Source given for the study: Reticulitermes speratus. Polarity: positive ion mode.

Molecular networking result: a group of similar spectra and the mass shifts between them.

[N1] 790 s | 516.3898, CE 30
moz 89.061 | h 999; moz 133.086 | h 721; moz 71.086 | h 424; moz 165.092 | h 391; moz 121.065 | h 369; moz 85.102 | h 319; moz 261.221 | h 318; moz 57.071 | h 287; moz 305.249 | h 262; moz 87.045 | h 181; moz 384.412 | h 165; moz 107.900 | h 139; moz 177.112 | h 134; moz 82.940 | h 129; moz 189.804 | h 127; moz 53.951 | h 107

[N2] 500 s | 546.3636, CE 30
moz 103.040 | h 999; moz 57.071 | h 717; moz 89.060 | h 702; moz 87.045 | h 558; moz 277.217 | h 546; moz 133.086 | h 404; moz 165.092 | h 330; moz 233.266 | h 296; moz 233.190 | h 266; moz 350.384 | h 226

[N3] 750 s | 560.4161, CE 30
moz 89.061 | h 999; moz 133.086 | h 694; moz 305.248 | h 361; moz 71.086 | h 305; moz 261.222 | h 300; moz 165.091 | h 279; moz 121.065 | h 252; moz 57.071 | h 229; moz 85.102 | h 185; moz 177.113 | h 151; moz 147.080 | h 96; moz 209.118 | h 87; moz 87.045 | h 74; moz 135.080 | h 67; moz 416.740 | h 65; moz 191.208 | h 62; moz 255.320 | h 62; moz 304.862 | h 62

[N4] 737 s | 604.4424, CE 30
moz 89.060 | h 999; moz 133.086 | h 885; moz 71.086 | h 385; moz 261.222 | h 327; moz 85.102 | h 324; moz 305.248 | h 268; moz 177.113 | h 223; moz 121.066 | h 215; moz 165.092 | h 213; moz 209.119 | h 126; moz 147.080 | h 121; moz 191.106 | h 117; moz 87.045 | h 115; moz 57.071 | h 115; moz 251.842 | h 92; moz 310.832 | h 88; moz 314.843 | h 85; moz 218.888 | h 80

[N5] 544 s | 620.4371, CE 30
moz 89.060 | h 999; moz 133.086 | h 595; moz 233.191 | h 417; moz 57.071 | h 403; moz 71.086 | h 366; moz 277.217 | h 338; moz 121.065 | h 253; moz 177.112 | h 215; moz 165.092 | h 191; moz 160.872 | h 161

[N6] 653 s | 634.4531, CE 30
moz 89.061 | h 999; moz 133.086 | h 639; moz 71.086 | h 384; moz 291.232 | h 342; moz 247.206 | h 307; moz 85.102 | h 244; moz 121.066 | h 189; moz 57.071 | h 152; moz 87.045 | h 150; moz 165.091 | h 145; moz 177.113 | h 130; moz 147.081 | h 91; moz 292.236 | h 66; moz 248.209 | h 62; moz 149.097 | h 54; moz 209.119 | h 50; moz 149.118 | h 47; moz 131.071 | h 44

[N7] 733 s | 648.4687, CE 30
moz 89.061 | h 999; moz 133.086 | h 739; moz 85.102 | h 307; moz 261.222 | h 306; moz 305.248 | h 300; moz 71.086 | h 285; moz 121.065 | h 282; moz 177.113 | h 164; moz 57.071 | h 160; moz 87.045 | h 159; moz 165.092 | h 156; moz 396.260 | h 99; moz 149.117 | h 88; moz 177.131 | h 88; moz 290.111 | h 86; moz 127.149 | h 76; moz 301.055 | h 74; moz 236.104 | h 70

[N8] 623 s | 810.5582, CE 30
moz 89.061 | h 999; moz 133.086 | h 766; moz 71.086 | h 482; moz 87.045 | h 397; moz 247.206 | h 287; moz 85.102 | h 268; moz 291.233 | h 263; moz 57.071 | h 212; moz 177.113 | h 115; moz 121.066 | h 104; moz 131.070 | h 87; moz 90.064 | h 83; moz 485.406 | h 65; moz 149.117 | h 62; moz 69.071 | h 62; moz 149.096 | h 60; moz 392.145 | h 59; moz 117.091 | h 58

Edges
N8 = N6 +C8H16O4 (176.105)
N6 = N5 +CH2 (14.016)
N7 = N5 +C2H4 (28.032)
N5 = N2 +C4H10O (74.073)
N7 = N1 +C6H12O3 (132.079)
N7 = N4 +C2H4O (44.026)
N7 = N3 +C4H8O2 (88.053)

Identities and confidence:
N6: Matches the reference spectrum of Nonoxynol-9. Formula C33H60O10, ion [M+NH4]+, structure CCCCCCCCCc1ccc(OCCOCCOCCOCCOCCOCCOCCOCCOCCO)cc1.
N8: Ion C41H80NO14+, likely [M+NH4]+ of C41H76O14; structure open. Likely class: Phenol ethers.
N5: Ion C32H62NO10+, likely [M+NH4]+ of C32H58O10; structure open.
N7: Ion C34H66NO10+, likely [M+NH4]+ of C34H62O10; structure open.
N2: Peaks explained: 103.040 C4H7O3+, 89.060 C4H9O2+, 87.045 C4H7O2+, 57.071 C4H9+. Ion C28H52NO9+, likely [M+NH4]+ of C28H48O9; structure open.
N1: Ion C28H54NO7+, likely [M+NH4]+ of C28H50O7; structure open.
N4: Ion C32H62NO9+, likely [M+NH4]+ of C32H58O9; structure open.
N3: Ion C30H58NO8+, likely [M+NH4]+ of C30H54O8; structure open.
